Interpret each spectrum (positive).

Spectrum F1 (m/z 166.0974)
peaks = [(103.0542, 38), (107.0605, 33), (120.0808, 800), (121.0843, 107), (124.0870, 999, "C6H10N3+ (C2H2O lost)"), (125.0712, 104, "C6H9N2O+ (C2H3N lost)"), (125.0826, 20), (125.0906, 87), (125.1070, 26), (131.0495, 27), (166.0978, 250, "precursor")]
ID: Ion formula C8H12N3O+; adduct and structure open. Likely class: Organonitrogen compounds. (p = 0.99). Eluted at 1.2 min.

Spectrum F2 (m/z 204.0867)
peaks = [(84.0445, 164, "C4H6NO+"), (96.0444, 103, "C5H6NO+"), (97.0285, 36, "C5H5O2+"), (98.0601, 71, "C5H8NO+"), (109.0285, 33, "C6H5O2+ (C2H9NO3 lost)"), (126.0549, 350, "C6H8NO2+ (C2H6O3 lost)"), (127.0394, 33, "C6H7O3+ (C2H7NO2 lost)"), (138.0549, 999, "C7H8NO2+ (CH6O3 lost)"), (139.0585, 121), (144.0656, 301, "C6H10NO3+ (C2H4O2 lost)"), (168.0655, 131, "C8H10NO3+ (2 H2O lost)"), (186.0757, 76, "C8H12NO4+ (H2O lost)"), (204.0867, 44, "precursor")]
ID: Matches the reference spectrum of N-acetylglucosamine. Formula C8H15NO6, ion [M+H-H2O]+, structure CC(=O)NC1C(O)OC(CO)C(O)C1O. Ambiguous: N-Acetyl-D-Mannosamine (CC(O)=NC(C=O)C(O)C(O)C(O)CO) fits too. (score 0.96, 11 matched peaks). Eluted at 2.5 min.

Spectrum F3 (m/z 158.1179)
peaks = [(86.0966, 321, "C5H12N+ (C3H4O2 lost)"), (98.0963, 33), (101.9562, 25), (102.0551, 114, "C4H8NO2+ (C4H8 lost)"), (112.1120, 999, "C7H14N+ (CH2O2 lost)"), (113.1159, 93), (118.0862, 27), (127.9383, 21), (130.1226, 79, "C7H16NO+ (CO lost)"), (158.1170, 153, "precursor")]
ID: Ion C8H16NO2+, likely [M+H]+ of C8H15NO2; structure open. Likely class: Carboxylic acids and derivatives. (p = 0.83). Eluted at 2.7 min.

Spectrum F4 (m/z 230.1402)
peaks = [(82.0651, 20, "C5H8N+"), (113.0460, 21), (124.0869, 106, "C6H10N3+"), (148.0869, 114, "C8H10N3+ (C4H6N2 lost)"), (230.1400, 999, "precursor")]
ID: Ion formula C12H16N5+; adduct and structure open. (p = 0.91). Eluted at 2.7 min.

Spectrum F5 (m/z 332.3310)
peaks = [(91.0542, 398, "C7H7+"), (92.0574, 12), (100.9528, 10), (135.8536, 11), (140.8982, 11), (186.0128, 13), (216.0883, 251), (217.0910, 25), (240.2688, 273, "C16H34N+ (C7H8 lost)"), (241.2724, 68), (306.0826, 13), (332.3311, 999, "precursor")]
ID: Benzyl-dimethyl-tetradecylammonium, CCCCCCCCCCCCCC[N+](C)(C)Cc1ccccc1 or a close isomer (C23H42N, [M]+). Likely class: Benzene and substituted derivatives. (p = 0.93). Eluted at 3.0 min.
Chance of each structure for C23H42N [M]+: Benzyl-dimethyl-tetradecylammonium, CCCCCCCCCCCCCC[N+](C)(C)Cc1ccccc1: 93%; none of these: 7%

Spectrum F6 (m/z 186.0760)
peaks = [(84.0444, 76, "C4H6NO+"), (86.0966, 206, "C5H12N+ (C3O4 lost)"), (88.0217, 220), (96.0443, 176, "C5H6NO+ (C3H6O3 lost)"), (97.0283, 49, "C5H5O2+ (C3H7NO2 lost)"), (98.0603, 184, "C5H8NO+ (C3H4O3 lost)"), (99.9686, 43), (116.9519, 67), (117.9597, 106), (118.9673, 82), (119.9752, 207), (123.0796, 49), (126.0549, 517, "C6H8NO2+ (C2H4O2 lost)"), (128.1070, 205), (134.9623, 59), (138.0549, 999, "C7H8NO2+ (CH4O2 lost)"), (139.0586, 78), (140.1073, 50), (144.0655, 533, "C6H10NO3+ (C2H2O lost)"), (145.1335, 341), (151.0759, 49), (154.8791, 37), (163.9642, 44), (168.0660, 220, "C8H10NO3+ (H2O lost)"), (168.1019, 52), (186.0764, 233, "precursor")]
ID: Ion formula C8H12NO4+; adduct and structure open. (p = 1.00). Eluted at 2.5 min.
Chance of each structure: N-acetylglucosamine, CC(=O)NC1C(O)OC(CO)C(O)C1O as [M+H-2H2O]+: 13%; CC(=O)NC1C2OCC(O2)C(O)C1O as [M+H-H2O]+: 13%; N-Acetyl-D-Mannosamine, CC(=O)NC(C=O)C(O)C(O)C(O)CO as [M+H-2H2O]+: 13%; 2-Acetamidoglucal, CC(=O)NC1=COC(CO)C(O)C1O as [M+H-H2O]+: 9%; CC(=O)NC1=CC(O)C(CO)OC1O as [M+H-H2O]+: 7%; none of these: 45%

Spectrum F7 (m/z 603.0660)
peaks = [(79.0108, 51), (88.0638, 64), (134.9883, 63, "C4HF2O3+"), (177.0434, 999), (179.0405, 393), (283.0507, 687), (285.0467, 425), (336.0534, 453), (338.0515, 320)]
ID: Best formula C22H12F2N8O11 as [M+H]+; not identified further. Eluted at 2.4 min.

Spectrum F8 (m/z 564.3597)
peaks = [(82.9829, 52), (87.0440, 88, "C4H7O2+"), (89.0597, 999, "C4H9O2+"), (133.0856, 620, "C6H13O3+"), (177.1125, 83, "C8H17O4+"), (282.2791, 245, "C18H36NO+"), (310.3102, 232, "C20H40NO+"), (418.4472, 63), (473.0232, 64), (495.8326, 70), (557.6364, 61)]
ID: Ion formula C24H54NO13+; adduct and structure open. Likely class: Organooxygen compounds. (p = 1.00). Eluted at 3.3 min.

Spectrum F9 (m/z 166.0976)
peaks = [(103.0544, 31), (120.0808, 587), (121.0843, 100), (124.0870, 999, "C6H10N3+ (C2H2O lost)"), (125.0710, 97, "C6H9N2O+ (C2H3N lost)"), (125.0906, 113), (125.1074, 29), (166.0977, 180, "precursor")]
ID: Ion C8H12N3O+, likely [M+H]+ of C8H11N3O; structure open. (p = 0.98). Eluted at 1.9 min.
Chance of each structure for C8H11N3O [M+H]+: N-(2,5-dimethylpyrimidin-4-yl)acetamide, CC(=O)Nc1nc(C)ncc1C (in silico): 8%; N-(4,6-dimethylpyrimidin-2-yl)acetamide, CC(=O)Nc1nc(C)cc(C)n1: 3%; none of these: 89%

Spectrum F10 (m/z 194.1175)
peaks = [(89.0597, 557), (98.0236, 53, "C4H4NO2+ (C7H12 lost)"), (113.8612, 46), (121.0636, 49), (133.0857, 92), (135.0443, 322, "C8H7O2+ (C3H9N lost)"), (148.1119, 69, "C10H14N+ (CH2O2 lost)"), (149.0710, 54), (150.0551, 66, "C8H8NO2+ (C3H8 lost)"), (153.0603, 42), (176.1068, 224, "C11H14NO+ (H2O lost)"), (178.0497, 203), (194.1173, 999, "precursor")]
ID: Ion formula C11H16NO2+; adduct and structure open. (p = 0.99). Eluted at 3.3 min.

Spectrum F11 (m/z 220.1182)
peaks = [(78.8924, 44), (84.0444, 201, "C4H6NO+"), (90.0550, 740, "C3H8NO2+"), (109.0779, 47), (116.0342, 74, "C4H6NO3+"), (124.0753, 77, "C7H10NO+ (C2H8O4 lost)"), (126.0549, 999, "C6H8NO2+ (C3H10O3 lost)"), (175.0858, 80), (184.0962, 101, "C9H14NO3+ (2 H2O lost)"), (186.0758, 240, "C8H12NO4+ (CH6O lost)"), (202.1068, 117, "C9H16NO4+ (H2O lost)"), (220.1175, 217, "precursor")]
ID: Ion C9H18NO5+, likely [M+H]+ of C9H17NO5; structure open. (p = 0.99). Eluted at 1.1 min.
Chance of each structure for C9H17NO5 [M+H]+: pantothenic acid, CC(C)(CO)C(O)C(=O)NCCC(=O)O: 30%; N-(6-ethyl-2,4,5-trihydroxyoxan-3-yl)acetamide, CCC1OC(O)C(NC(C)=O)C(O)C1O: 4%; none of these: 66%

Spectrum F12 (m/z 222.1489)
peaks = [(111.9684, 32), (112.0506, 98), (112.9670, 57), (119.0489, 28), (140.9615, 30), (157.9736, 24), (158.9721, 40), (162.1275, 462, "C11H16N+ (C2H4O2 lost)"), (163.1312, 75), (164.1071, 385, "C10H14NO+ (C3H6O lost)"), (165.1108, 77), (178.1223, 38), (198.9794, 23), (204.1382, 999, "C13H18NO+ (H2O lost)"), (205.1419, 266), (222.1490, 153, "precursor")]
ID: Ion formula C13H20NO2+; adduct and structure open. (p = 0.99). Eluted at 3.3 min.

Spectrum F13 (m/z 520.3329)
peaks = [(82.9157, 25), (87.0444, 59, "C4H7O2+"), (89.0597, 999, "C4H9O2+"), (91.9567, 33), (133.0859, 792, "C6H13O3+"), (134.0891, 44), (175.0966, 31, "C8H15O4+"), (177.1124, 181, "C8H17O4+"), (285.9884, 31), (354.0421, 31), (471.3878, 30), (503.3034, 67)]
ID: [M+NH4]+, C22H46O12, OCCOCCOCCOCCOCCOCCOCCOCCOCCOCCOCCO, undecaethylene glycol [level 2] Regioisomers cannot be ruled out by MS2. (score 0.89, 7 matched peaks). Eluted at 3.1 min.

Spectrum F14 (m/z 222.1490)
peaks = [(84.0444, 56, "C4H6NO+"), (94.0782, 24), (96.0444, 43, "C5H6NO+"), (98.0603, 45, "C5H8NO+"), (112.9667, 53), (126.0549, 301, "C6H8NO2+ (C7H12 lost)"), (138.0550, 999, "C7H8NO2+ (C6H12 lost)"), (139.0584, 60), (144.0657, 332), (158.9722, 48), (162.1278, 501, "C11H16N+ (C2H4O2 lost)"), (163.1317, 68), (164.1074, 347, "C10H14NO+ (C3H6O lost)"), (168.0653, 219), (169.0692, 28), (181.8685, 28), (186.0761, 241), (204.0865, 149), (204.1387, 798, "C13H18NO+ (H2O lost)"), (205.0910, 30), (205.1425, 209), (222.1493, 176, "precursor")]
ID: Ion formula C13H20NO2+; adduct and structure open. (p = 0.97). Eluted at 2.6 min.

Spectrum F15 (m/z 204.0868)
peaks = [(84.0445, 492, "C4H6NO+"), (85.0478, 27), (126.0550, 999, "C6H8NO2+ (C2H6O3 lost)"), (127.0584, 105), (136.0619, 44), (138.0551, 22), (144.0654, 26), (186.0762, 186, "C8H12NO4+ (H2O lost)"), (187.0799, 26)]
ID: Ion formula C8H14NO5+; adduct and structure open. (p = 1.00). Eluted at 1.0 min.

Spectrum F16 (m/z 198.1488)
peaks = [(98.0965, 149, "C6H12N+"), (99.0805, 67, "C6H11O+ (C5H9NO lost)"), (100.0759, 141, "C5H10NO+ (C6H10O lost)"), (101.0600, 265, "C5H9O2+ (C6H11N lost)"), (121.1013, 276, "C9H13+ (C2H7NO2 lost)"), (122.0963, 139, "C8H12N+ (C3H8O2 lost)"), (122.1045, 52), (123.0805, 999, "C8H11O+ (C3H9NO lost)"), (124.0840, 178), (141.0912, 175, "C8H13O2+ (C3H7N lost)"), (181.1222, 167, "C11H17O2+ (NH3 lost)"), (198.1485, 529, "precursor")]
ID: Ion formula C11H20NO2+; adduct and structure open. (p = 1.00). Eluted at 1.6 min.

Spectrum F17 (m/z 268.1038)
peaks = [(136.0618, 999, "C5H6N5+ protonated adenine"), (137.0459, 260, "C5H5N4O+"), (137.0661, 76), (153.0411, 28), (268.1037, 147, "precursor")]
ID: [M+H]+ of C10H13N5O4: Adenosine, Nc1ncnc2c1ncn2C1OC(CO)C(O)C1O. (p = 0.92). Eluted at 1.8 min.
Chance of each structure for C10H13N5O4 [M+H]+: Adenosine, Nc1ncnc2c1ncn2C1OC(CO)C(O)C1O: 92%; none of these: 8%

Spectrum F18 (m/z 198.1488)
peaks = [(98.0965, 148, "C6H12N+"), (100.0758, 161, "C5H10NO+ (C6H10O lost)"), (101.0593, 203, "C5H9O2+ (C6H11N lost)"), (121.1013, 208, "C9H13+ (C2H7NO2 lost)"), (122.0965, 67, "C8H12N+ (C3H8O2 lost)"), (122.1045, 33), (123.0804, 999, "C8H11O+ (C3H9NO lost)"), (124.0838, 176), (141.0910, 154, "C8H13O2+ (C3H7N lost)"), (142.0319, 31), (142.0950, 33), (181.1218, 202, "C11H17O2+ (NH3 lost)"), (198.1489, 399, "precursor")]
ID: Ion formula C11H20NO2+; adduct and structure open. (p = 1.00). Eluted at 2.1 min.

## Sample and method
Source: Homo sapiens
Instrument: Q Exactive
Sample: method: HILIC positive DDA Q Exactive; aspergillus reads: absent; material: sputum; extract: methanol, then water/methanol 4:1; clinical group: cystic fibrosis; treatment: tobramycin
Project: HILIC LC-MS/MS of sputum from CF patients treated with tobramycin
Tags: Cystic fibrosis, HILIC, Sputum
Accession: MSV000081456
